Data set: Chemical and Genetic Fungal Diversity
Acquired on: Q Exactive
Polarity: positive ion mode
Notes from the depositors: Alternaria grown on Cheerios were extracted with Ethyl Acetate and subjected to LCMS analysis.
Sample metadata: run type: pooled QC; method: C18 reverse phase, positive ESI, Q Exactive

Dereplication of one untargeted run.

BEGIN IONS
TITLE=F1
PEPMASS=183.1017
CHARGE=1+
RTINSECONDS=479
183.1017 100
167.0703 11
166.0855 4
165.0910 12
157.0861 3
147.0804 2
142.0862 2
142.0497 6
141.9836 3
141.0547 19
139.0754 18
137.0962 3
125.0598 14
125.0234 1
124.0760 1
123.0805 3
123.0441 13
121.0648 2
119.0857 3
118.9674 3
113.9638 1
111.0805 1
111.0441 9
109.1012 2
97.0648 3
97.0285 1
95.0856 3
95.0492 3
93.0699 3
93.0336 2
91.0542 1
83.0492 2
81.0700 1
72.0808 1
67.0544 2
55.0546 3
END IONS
C10H15O3+; most likely C10H14O3 as [M+H]+. No structure assigned.
Fragment ions: 183.1017 precursor | 167.0703 C9H11O3+ loss of CH4 | 165.0910 C10H13O2+ loss of H2O | 157.0861 C8H13O3+ loss of C2H2 | 147.0804 C10H11O+ loss of 2 H2O | 141.0547 C7H9O3+ loss of C3H6 | 139.0754 C8H11O2+ loss of C2H4O | 137.0962 C9H13O+ loss of CH2O2 | 125.0598 C7H9O2+ loss of C3H6O | 125.0234 C6H5O3+ loss of C4H10 | 123.0805 C8H11O+ loss of C2H4O2 | 123.0441 C7H7O2+ loss of C3H8O | 121.0648 C8H9O+ loss of C2H6O2 | 119.0857 C9H11+ loss of CH2O2 + H2O | 111.0805 C7H11O+ loss of C3H4O2 | 111.0441 C6H7O2+ loss of C4H8O | 109.1012 C8H13+ loss of C2H2O3 | 97.0648 C6H9O+ loss of C4H6O2 | 97.0285 C5H5O2+ loss of C5H10O | 95.0856 C7H11+ loss of C3H4O3 | 95.0492 C6H7O+ loss of C4H8O2 | 93.0699 C7H9+ loss of C3H6O3 | 93.0336 C6H5O+ loss of C4H10O2 | 91.0542 C7H7+ loss of C3H8O3 | 83.0492 C5H7O+ | 81.0700 C6H9+ | 67.0544 C5H7+ | 55.0546 C4H7+

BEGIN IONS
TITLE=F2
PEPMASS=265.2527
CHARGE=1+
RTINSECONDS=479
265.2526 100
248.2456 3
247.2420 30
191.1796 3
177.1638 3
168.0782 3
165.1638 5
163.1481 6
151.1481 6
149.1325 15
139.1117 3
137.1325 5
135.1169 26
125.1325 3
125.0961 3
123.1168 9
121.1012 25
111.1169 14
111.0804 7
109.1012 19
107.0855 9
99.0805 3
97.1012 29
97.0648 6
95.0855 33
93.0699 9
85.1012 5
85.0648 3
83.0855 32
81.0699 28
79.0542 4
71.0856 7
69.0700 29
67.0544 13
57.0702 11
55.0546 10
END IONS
Composition C18H33O+; not identified further. Likely class: Fatty Acyls.
Fragment ions: 265.2526 precursor | 247.2420 C18H31+ loss of H2O | 191.1796 C14H23+ loss of C4H10O | 177.1638 C13H21+ loss of C5H12O | 165.1638 C12H21+ | 163.1481 C12H19+ | 151.1481 C11H19+ | 149.1325 C11H17+ | 139.1117 C9H15O+ | 137.1325 C10H17+ | 135.1169 C10H15+ | 125.1325 C9H17+ | 125.0961 C8H13O+ | 123.1168 C9H15+ | 121.1012 C9H13+ | 111.1169 C8H15+ | 111.0804 C7H11O+ | 109.1012 C8H13+ | 107.0855 C8H11+ | 99.0805 C6H11O+ | 97.1012 C7H13+ | 97.0648 C6H9O+ | 95.0855 C7H11+ | 93.0699 C7H9+ | 85.1012 C6H13+ | 85.0648 C5H9O+ | 83.0855 C6H11+ | 81.0699 C6H9+ | 79.0542 C6H7+ | 71.0856 C5H11+ | 69.0700 C5H9+ | 67.0544 C5H7+ | 57.0702 C4H9+ | 55.0546 C4H7+

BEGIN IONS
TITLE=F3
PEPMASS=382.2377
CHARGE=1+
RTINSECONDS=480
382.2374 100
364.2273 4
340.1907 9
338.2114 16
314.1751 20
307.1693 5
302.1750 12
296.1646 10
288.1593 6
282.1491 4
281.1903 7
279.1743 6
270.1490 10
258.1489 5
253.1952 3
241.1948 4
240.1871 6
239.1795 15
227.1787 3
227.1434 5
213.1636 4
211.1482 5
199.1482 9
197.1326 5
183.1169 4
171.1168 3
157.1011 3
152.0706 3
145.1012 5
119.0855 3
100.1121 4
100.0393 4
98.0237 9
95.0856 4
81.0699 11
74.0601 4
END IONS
Composition C24H32NO3+; not identified further.
Fragment ions: 382.2374 precursor | 364.2273 C24H30NO2+ loss of H2O | 340.1907 C21H26NO3+ loss of C3H6 | 338.2114 C22H28NO2+ loss of C2H4O | 314.1751 C19H24NO3+ loss of C5H8 | 307.1693 C21H23O2+ loss of C3H9NO | 302.1750 C18H24NO3+ loss of C6H8 | 296.1646 C19H22NO2+ loss of C5H10O | 288.1593 C17H22NO3+ loss of C7H10 | 282.1491 C18H20NO2+ | 281.1903 C20H25O+ | 279.1743 C20H23O+ | 270.1490 C17H20NO2+ | 258.1489 C16H20NO2+ | 253.1952 C19H25+ | 241.1948 C18H25+ | 240.1871 C18H24+• | 239.1795 C18H23+ | 227.1787 C17H23+ | 227.1434 C16H19O+ | 213.1636 C16H21+ | 211.1482 C16H19+ | 199.1482 C15H19+ | 197.1326 C15H17+ | 183.1169 C14H15+ | 171.1168 C13H15+ | 157.1011 C12H13+ | 152.0706 C8H10NO2+ | 145.1012 C11H13+ | 119.0855 C9H11+ | 100.1121 C6H14N+ | 100.0393 C4H6NO2+ | 98.0237 C4H4NO2+ | 95.0856 C7H11+ | 81.0699 C6H9+ | 74.0601 C3H8NO+

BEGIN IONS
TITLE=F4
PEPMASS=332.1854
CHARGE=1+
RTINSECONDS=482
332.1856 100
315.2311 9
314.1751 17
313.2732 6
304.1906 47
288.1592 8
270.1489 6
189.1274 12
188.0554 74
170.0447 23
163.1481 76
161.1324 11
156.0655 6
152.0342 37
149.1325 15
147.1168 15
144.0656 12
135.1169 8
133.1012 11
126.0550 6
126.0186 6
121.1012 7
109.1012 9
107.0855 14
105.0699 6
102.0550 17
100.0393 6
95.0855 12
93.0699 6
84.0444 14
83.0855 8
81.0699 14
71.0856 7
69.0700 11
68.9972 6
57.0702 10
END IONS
Composition C19H26NO4+; not identified further.
Fragment ions: 332.1856 precursor | 314.1751 C19H24NO3+ loss of H2O | 304.1906 C18H26NO3+ loss of CO | 288.1592 C17H22NO3+ loss of C2H4O | 270.1489 C17H20NO2+ loss of C2H6O2 | 189.1274 C13H17O+ | 170.0447 C7H8NO4+ | 163.1481 C12H19+ | 161.1324 C12H17+ | 156.0655 C7H10NO3+ | 152.0342 C7H6NO3+ | 149.1325 C11H17+ | 147.1168 C11H15+ | 144.0656 C6H10NO3+ | 135.1169 C10H15+ | 133.1012 C10H13+ | 126.0550 C6H8NO2+ | 126.0186 C5H4NO3+ | 121.1012 C9H13+ | 109.1012 C8H13+ | 107.0855 C8H11+ | 105.0699 C8H9+ | 102.0550 C4H8NO2+ | 100.0393 C4H6NO2+ | 95.0855 C7H11+ | 93.0699 C7H9+ | 84.0444 C4H6NO+ | 83.0855 C6H11+ | 81.0699 C6H9+ | 71.0856 C5H11+ | 69.0700 C5H9+ | 68.9972 C3HO2+ | 57.0702 C4H9+

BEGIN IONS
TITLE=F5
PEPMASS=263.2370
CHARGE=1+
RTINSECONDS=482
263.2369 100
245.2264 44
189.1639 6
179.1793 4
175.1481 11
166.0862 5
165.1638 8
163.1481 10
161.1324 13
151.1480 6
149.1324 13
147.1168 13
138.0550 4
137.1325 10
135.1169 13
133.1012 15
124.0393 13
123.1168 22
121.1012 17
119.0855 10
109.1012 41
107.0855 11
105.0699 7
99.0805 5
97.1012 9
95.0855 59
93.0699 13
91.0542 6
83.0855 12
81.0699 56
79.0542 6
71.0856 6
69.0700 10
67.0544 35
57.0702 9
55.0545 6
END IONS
Composition C18H31O+; not identified further. Likely class: Fatty Acyls. May be an in-source fragment.
Fragment ions: 263.2369 precursor | 245.2264 C18H29+ loss of H2O | 189.1639 C14H21+ loss of C4H10O | 179.1793 C13H23+ loss of C5H8O | 175.1481 C13H19+ loss of C5H12O | 165.1638 C12H21+ loss of C6H10O | 163.1481 C12H19+ | 161.1324 C12H17+ | 151.1480 C11H19+ | 149.1324 C11H17+ | 147.1168 C11H15+ | 137.1325 C10H17+ | 135.1169 C10H15+ | 133.1012 C10H13+ | 123.1168 C9H15+ | 121.1012 C9H13+ | 119.0855 C9H11+ | 109.1012 C8H13+ | 107.0855 C8H11+ | 105.0699 C8H9+ | 99.0805 C6H11O+ | 97.1012 C7H13+ | 95.0855 C7H11+ | 93.0699 C7H9+ | 91.0542 C7H7+ | 83.0855 C6H11+ | 81.0699 C6H9+ | 79.0542 C6H7+ | 71.0856 C5H11+ | 69.0700 C5H9+ | 67.0544 C5H7+ | 57.0702 C4H9+ | 55.0545 C4H7+

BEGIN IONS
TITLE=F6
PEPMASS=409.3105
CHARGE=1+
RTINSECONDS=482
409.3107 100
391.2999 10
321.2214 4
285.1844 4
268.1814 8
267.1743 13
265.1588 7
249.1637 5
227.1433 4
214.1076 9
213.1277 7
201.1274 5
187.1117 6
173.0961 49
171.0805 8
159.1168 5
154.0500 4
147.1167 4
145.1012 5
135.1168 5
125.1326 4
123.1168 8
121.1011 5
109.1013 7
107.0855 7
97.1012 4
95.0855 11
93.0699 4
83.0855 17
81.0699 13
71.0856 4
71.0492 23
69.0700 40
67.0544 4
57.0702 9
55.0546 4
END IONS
Tentative composition C28H41O2+.
Fragment ions: 409.3107 precursor | 391.2999 C28H39O+ loss of H2O | 321.2214 C23H29O+ loss of C5H12O | 285.1844 C19H25O2+ | 268.1814 C19H24O+• | 267.1743 C19H23O+ | 265.1588 C19H21O+ | 249.1637 C19H21+ | 227.1433 C16H19O+ | 213.1277 C15H17O+ | 201.1274 C14H17O+ | 187.1117 C13H15O+ | 173.0961 C12H13O+ | 171.0805 C12H11O+ | 159.1168 C12H15+ | 147.1167 C11H15+ | 145.1012 C11H13+ | 135.1168 C10H15+ | 125.1326 C9H17+ | 123.1168 C9H15+ | 121.1011 C9H13+ | 109.1013 C8H13+ | 107.0855 C8H11+ | 97.1012 C7H13+ | 95.0855 C7H11+ | 93.0699 C7H9+ | 83.0855 C6H11+ | 81.0699 C6H9+ | 71.0856 C5H11+ | 71.0492 C4H7O+ | 69.0700 C5H9+ | 67.0544 C5H7+ | 57.0702 C4H9+ | 55.0546 C4H7+

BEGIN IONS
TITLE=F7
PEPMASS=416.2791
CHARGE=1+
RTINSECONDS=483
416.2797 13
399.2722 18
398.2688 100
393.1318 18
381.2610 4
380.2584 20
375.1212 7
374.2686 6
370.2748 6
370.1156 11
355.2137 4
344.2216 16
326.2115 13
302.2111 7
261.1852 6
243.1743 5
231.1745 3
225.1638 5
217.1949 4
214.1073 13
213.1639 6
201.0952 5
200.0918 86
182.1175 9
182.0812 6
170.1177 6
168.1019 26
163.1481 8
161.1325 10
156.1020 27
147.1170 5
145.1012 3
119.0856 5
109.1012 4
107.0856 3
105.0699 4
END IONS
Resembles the [M+H]+ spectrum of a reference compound (CCC(C)c1c(O)c(C(=O)C2C3C(C)CC(C)CC3C=CC2C2(C)OC2C)c(O)n1C, m/z 430.2952); the precursor differs by -CH2. So [M+H]+ of C25H37NO4. Probably one CH2 fewer (demethylated form or lower homolog); the site is not known. The link is tentative.
Fragment ions: 416.2797 precursor | 398.2688 C25H36NO3+ loss of H2O | 380.2584 C25H34NO2+ loss of 2 H2O | 374.2686 C23H36NO3+ loss of C2H2O | 370.2748 C24H36NO2+ loss of CH2O2 | 344.2216 C21H30NO3+ loss of C4H8O | 326.2115 C21H28NO2+ loss of C4H10O2 | 302.2111 C19H28NO2+ | 261.1852 C17H25O2+ | 243.1743 C17H23O+ | 231.1745 C16H23O+ | 225.1638 C17H21+ | 217.1949 C16H25+ | 214.1073 C10H16NO4+ | 213.1639 C16H21+ | 200.0918 C9H14NO4+ | 182.1175 C10H16NO2+ | 182.0812 C9H12NO3+ | 170.1177 C9H16NO2+ | 168.1019 C9H14NO2+ | 163.1481 C12H19+ | 161.1325 C12H17+ | 156.1020 C8H14NO2+ | 147.1170 C11H15+ | 145.1012 C11H13+ | 119.0856 C9H11+ | 109.1012 C8H13+ | 107.0856 C8H11+ | 105.0699 C8H9+

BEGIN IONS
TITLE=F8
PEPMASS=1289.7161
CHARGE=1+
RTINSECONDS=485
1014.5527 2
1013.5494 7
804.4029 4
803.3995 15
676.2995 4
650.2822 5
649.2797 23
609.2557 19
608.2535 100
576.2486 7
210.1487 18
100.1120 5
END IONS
No confident match or formula.

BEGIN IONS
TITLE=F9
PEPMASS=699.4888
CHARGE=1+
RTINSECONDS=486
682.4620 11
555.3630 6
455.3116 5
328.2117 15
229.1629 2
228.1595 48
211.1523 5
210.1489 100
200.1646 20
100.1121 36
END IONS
Level 2: Enniatin A | C36H63N3O9 | [M+NH4]+ | CCC(C)C1C(=O)OC(C(C)C)C(=O)N(C)C(C(C)CC)C(=O)OC(C(C)C)C(=O)N(C)C(C(C)CC)C(=O)OC(C(C)C)C(=O)N1C Stereochemistry is not determined. (Organic acids and derivatives > Peptidomimetics).
Fragment ions: 682.4620 C36H64N3O9+ loss of NH3 | 555.3630 C29H51N2O8+ | 455.3116 C24H43N2O6+ | 328.2117 C17H30NO5+ | 228.1595 C12H22NO3+ | 210.1489 C12H20NO2+ | 200.1646 C11H22NO2+ | 100.1121 C6H14N+

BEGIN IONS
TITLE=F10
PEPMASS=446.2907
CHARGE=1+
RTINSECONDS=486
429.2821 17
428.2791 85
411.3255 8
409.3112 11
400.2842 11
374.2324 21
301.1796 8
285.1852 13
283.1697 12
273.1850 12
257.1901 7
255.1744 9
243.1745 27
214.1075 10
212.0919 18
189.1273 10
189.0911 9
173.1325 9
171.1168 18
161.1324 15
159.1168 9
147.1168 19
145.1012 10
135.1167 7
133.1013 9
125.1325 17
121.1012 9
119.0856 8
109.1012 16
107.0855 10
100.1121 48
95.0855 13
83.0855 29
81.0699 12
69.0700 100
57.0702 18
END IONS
Composition C26H40NO5+; not identified further.
Fragment ions: 428.2791 C26H38NO4+ loss of H2O | 400.2842 C25H38NO3+ loss of CH2O2 | 374.2324 C22H32NO4+ loss of C4H8O | 301.1796 C19H25O3+ | 285.1852 C19H25O2+ | 283.1697 C19H23O2+ | 273.1850 C18H25O2+ | 257.1901 C18H25O+ | 255.1744 C18H23O+ | 243.1745 C17H23O+ | 214.1075 C10H16NO4+ | 212.0919 C10H14NO4+ | 189.1273 C13H17O+ | 189.0911 C12H13O2+ | 173.1325 C13H17+ | 171.1168 C13H15+ | 161.1324 C12H17+ | 159.1168 C12H15+ | 147.1168 C11H15+ | 145.1012 C11H13+ | 135.1167 C10H15+ | 133.1013 C10H13+ | 125.1325 C9H17+ | 121.1012 C9H13+ | 119.0856 C9H11+ | 109.1012 C8H13+ | 107.0855 C8H11+ | 100.1121 C6H14N+ | 95.0855 C7H11+ | 83.0855 C6H11+ | 81.0699 C6H9+ | 69.0700 C5H9+ | 57.0702 C4H9+

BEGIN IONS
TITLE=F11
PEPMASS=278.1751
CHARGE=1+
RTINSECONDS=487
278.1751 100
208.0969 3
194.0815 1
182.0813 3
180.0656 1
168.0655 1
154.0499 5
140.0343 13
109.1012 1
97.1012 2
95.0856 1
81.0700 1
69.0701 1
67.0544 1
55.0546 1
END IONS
C16H24NO3+; most likely C16H23NO3 as [M+H]+. No structure assigned.
Chance of each structure for C16H23NO3 [M+H]+: Cordypyridone B, C=CC1(C)CC(C)CC(C)C1c1c(O)ccn(O)c1=O, p=0.33 | CC1CC(C)C2c3c(ccn(O)c3=O)OC(C)C2(C)C1, p=0.16 | C=CCC1CC(C)CC(C)C1c1c(O)ccn(O)c1=O, p=0.12 | Hypocrellutin A, CC1CC(C)C2c3c(ccn(O)c3=O)OC(C)(C1)C2C, p=0.10 | not listed, p=0.29
Fragment ions: 278.1751 precursor | 208.0969 C11H14NO3+ loss of C5H10 | 194.0815 C10H12NO3+ loss of C6H12 | 182.0813 C9H12NO3+ loss of C7H12 | 180.0656 C9H10NO3+ loss of C7H14 | 168.0655 C8H10NO3+ | 154.0499 C7H8NO3+ | 140.0343 C6H6NO3+ | 97.1012 C7H13+ | 95.0856 C7H11+ | 81.0700 C6H9+ | 69.0701 C5H9+ | 67.0544 C5H7+ | 55.0546 C4H7+

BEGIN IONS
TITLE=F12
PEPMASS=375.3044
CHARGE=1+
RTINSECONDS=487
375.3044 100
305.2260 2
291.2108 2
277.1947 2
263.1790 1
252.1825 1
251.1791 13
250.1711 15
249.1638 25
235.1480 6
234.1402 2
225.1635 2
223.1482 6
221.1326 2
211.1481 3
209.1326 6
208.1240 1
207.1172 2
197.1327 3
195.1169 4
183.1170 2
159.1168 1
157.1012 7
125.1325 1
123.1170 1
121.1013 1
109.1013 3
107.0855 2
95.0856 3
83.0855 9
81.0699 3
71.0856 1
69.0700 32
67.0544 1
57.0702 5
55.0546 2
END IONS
Composition C28H39+; not identified further.
Fragment ions: 375.3044 precursor | 305.2260 C23H29+ loss of C5H10 | 291.2108 C22H27+ loss of C6H12 | 277.1947 C21H25+ loss of C7H14 | 263.1790 C20H23+ | 251.1791 C19H23+ | 250.1711 C19H22+• | 249.1638 C19H21+ | 235.1480 C18H19+ | 225.1635 C17H21+ | 223.1482 C17H19+ | 221.1326 C17H17+ | 211.1481 C16H19+ | 209.1326 C16H17+ | 207.1172 C16H15+ | 197.1327 C15H17+ | 195.1169 C15H15+ | 183.1170 C14H15+ | 159.1168 C12H15+ | 157.1012 C12H13+ | 125.1325 C9H17+ | 109.1013 C8H13+ | 107.0855 C8H11+ | 95.0856 C7H11+ | 83.0855 C6H11+ | 81.0699 C6H9+ | 69.0700 C5H9+ | 67.0544 C5H7+ | 57.0702 C4H9+ | 55.0546 C4H7+

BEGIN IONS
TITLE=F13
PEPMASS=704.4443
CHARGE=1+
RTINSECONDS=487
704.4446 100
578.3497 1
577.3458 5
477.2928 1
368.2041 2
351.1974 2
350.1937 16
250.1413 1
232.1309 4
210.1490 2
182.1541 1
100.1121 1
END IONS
C36H63N3O9, seen as [M+Na]+. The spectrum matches Enniatin A, C1(C(C)C)OC(=O)C(C(C)CC)N(C)C(=O)C(C(C)C)OC(=O)C(C(C)CC)N(C)C(=O)C(C(C)C)OC(=O)C(C(C)CC)N(C)C1=O (MSI level 2). Isomers are not excluded.
Fragment ions: 704.4446 precursor | 577.3458 C29H50N2NaO8+ | 477.2928 C24H42N2NaO6+ | 350.1937 C17H29NNaO5+ | 250.1413 C12H21NNaO3+ | 232.1309 C12H19NNaO2+ | 210.1490 C12H20NO2+ | 182.1541 C11H20NO+ | 100.1121 C6H14N+

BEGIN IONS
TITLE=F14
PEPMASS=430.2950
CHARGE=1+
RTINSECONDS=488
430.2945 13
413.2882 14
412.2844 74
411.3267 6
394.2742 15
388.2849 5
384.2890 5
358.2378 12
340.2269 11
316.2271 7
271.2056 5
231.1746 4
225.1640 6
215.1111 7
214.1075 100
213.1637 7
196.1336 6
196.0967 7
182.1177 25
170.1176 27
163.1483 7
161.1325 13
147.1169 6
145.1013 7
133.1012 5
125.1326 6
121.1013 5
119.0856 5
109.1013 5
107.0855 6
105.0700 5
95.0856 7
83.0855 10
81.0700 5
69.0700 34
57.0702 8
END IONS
C26H39NO4, [M+H]+, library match (level 2). SMILES C(C)(CC)c1c(O)c(C(=O)C2C3C(C)CC(C)CC3C=CC2C2(C)OC2C)c(O)n1C Isomers are not excluded.
Fragment ions: 430.2945 precursor | 412.2844 C26H38NO3+ loss of H2O | 394.2742 C26H36NO2+ loss of 2 H2O | 388.2849 C24H38NO3+ loss of C2H2O | 384.2890 C25H38NO2+ loss of CH2O2 | 358.2378 C22H32NO3+ loss of C4H8O | 340.2269 C22H30NO2+ loss of C4H10O2 | 316.2271 C20H30NO2+ | 231.1746 C16H23O+ | 225.1640 C17H21+ | 214.1075 C10H16NO4+ | 213.1637 C16H21+ | 196.1336 C11H18NO2+ | 196.0967 C10H14NO3+ | 182.1177 C10H16NO2+ | 170.1176 C9H16NO2+ | 163.1483 C12H19+ | 161.1325 C12H17+ | 147.1169 C11H15+ | 145.1013 C11H13+ | 121.1013 C9H13+ | 119.0856 C9H11+ | 109.1013 C8H13+ | 107.0855 C8H11+ | 105.0700 C8H9+ | 95.0856 C7H11+ | 81.0700 C6H9+ | 69.0700 C5H9+ | 57.0702 C4H9+

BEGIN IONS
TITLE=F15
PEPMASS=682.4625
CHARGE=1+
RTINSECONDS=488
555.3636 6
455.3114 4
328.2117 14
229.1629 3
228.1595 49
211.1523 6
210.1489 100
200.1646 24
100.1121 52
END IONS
Neutral formula C36H63N3O9 ([M+H]+); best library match Enniatin A, SMILES CCC(C)C1C(=O)OC(C(C)C)C(=O)N(C)C(C(C)CC)C(=O)OC(C(C)C)C(=O)N(C)C(C(C)CC)C(=O)OC(C(C)C)C(=O)N1C. Isomers are not excluded.
Fragment ions: 555.3636 C29H51N2O8+ | 455.3114 C24H43N2O6+ | 328.2117 C17H30NO5+ | 228.1595 C12H22NO3+ | 210.1489 C12H20NO2+ | 200.1646 C11H22NO2+ | 100.1121 C6H14N+

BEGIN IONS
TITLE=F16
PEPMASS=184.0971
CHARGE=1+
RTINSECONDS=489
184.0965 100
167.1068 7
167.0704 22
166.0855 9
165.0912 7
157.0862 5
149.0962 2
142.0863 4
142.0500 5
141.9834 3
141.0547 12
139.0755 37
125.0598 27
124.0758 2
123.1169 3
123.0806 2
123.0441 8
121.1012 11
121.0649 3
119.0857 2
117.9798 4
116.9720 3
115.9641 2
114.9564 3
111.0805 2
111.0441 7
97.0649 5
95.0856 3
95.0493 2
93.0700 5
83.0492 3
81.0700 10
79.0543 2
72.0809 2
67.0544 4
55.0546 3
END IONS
C9H14NO3+; most likely C9H13NO3 as [M+H]+. No structure assigned.
Chance of each structure for C9H13NO3 [M+H]+: 3-Aipta, CC(=O)C1=C(O)C(C(C)C)NC1=O, p=0.20 | not listed, p=0.80
Fragment ions: 184.0965 precursor | 167.0704 C9H11O3+ loss of NH3 | 166.0855 C9H12NO2+ loss of H2O | 157.0862 C8H13O3+ loss of HCN | 142.0863 C7H12NO2+ loss of C2H2O | 142.0500 C6H8NO3+ loss of C3H6 | 141.0547 C7H9O3+ loss of C2H5N | 139.0755 C8H11O2+ loss of CH3NO | 125.0598 C7H9O2+ loss of C2H5NO | 124.0758 C7H10NO+ loss of C2H4O2 | 123.0806 C8H11O+ loss of CH3NO2 | 123.0441 C7H7O2+ loss of C2H7NO | 121.0649 C8H9O+ loss of CH5NO2 | 111.0805 C7H11O+ loss of C2H3NO2 | 111.0441 C6H7O2+ loss of C3H7NO | 97.0649 C6H9O+ loss of C3H5NO2 | 95.0856 C7H11+ loss of C2H3NO3 | 95.0493 C6H7O+ loss of C3H7NO2 | 93.0700 C7H9+ loss of C2H5NO3 | 83.0492 C5H7O+ | 81.0700 C6H9+ | 79.0543 C6H7+ | 72.0809 C4H10N+ | 67.0544 C5H7+ | 55.0546 C4H7+

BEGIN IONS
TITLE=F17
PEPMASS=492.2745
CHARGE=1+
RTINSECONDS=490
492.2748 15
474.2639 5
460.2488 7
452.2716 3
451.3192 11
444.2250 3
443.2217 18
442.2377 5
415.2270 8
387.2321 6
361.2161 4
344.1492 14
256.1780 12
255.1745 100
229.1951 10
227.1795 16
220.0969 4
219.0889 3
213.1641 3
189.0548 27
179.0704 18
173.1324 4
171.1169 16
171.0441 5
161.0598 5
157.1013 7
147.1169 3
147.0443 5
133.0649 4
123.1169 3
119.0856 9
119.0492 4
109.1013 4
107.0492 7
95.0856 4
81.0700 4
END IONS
Tentative composition C30H38NO5+.
Fragment ions: 492.2748 precursor | 474.2639 C30H36NO4+ loss of H2O | 460.2488 C29H34NO4+ loss of CH4O | 443.2217 C29H31O4+ loss of CH7NO | 442.2377 C29H32NO3+ loss of CH6O2 | 415.2270 C28H31O3+ loss of C2H7NO2 | 387.2321 C27H31O2+ | 344.1492 C19H22NO5+ | 255.1745 C18H23O+ | 229.1951 C17H25+ | 227.1795 C17H23+ | 189.0548 C11H9O3+ | 179.0704 C10H11O3+ | 171.1169 C13H15+ | 171.0441 C11H7O2+ | 161.0598 C10H9O2+ | 157.1013 C12H13+ | 147.0443 C9H7O2+ | 133.0649 C9H9O+ | 119.0856 C9H11+ | 119.0492 C8H7O+ | 109.1013 C8H13+ | 107.0492 C7H7O+

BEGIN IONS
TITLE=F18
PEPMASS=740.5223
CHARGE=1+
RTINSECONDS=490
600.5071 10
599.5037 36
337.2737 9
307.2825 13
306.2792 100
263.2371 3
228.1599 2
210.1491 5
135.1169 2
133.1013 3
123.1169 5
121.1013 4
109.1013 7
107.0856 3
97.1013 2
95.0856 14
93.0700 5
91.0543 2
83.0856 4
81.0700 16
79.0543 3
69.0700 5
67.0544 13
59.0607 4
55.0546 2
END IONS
Fragments are those of a phosphatidylethanolamine. Mass fits PE 36:4, C41H74NO8P, as [M+H]+.
Fragment ions: 599.5037 C39H67O4+ | 337.2737 C21H37O3+ | 306.2792 C20H36NO+ | 210.1491 C12H20NO2+ | 123.1169 C9H15+ | 109.1013 C8H13+ | 95.0856 C7H11+ | 93.0700 C7H9+ | 81.0700 C6H9+ | 69.0700 C5H9+ | 67.0544 C5H7+
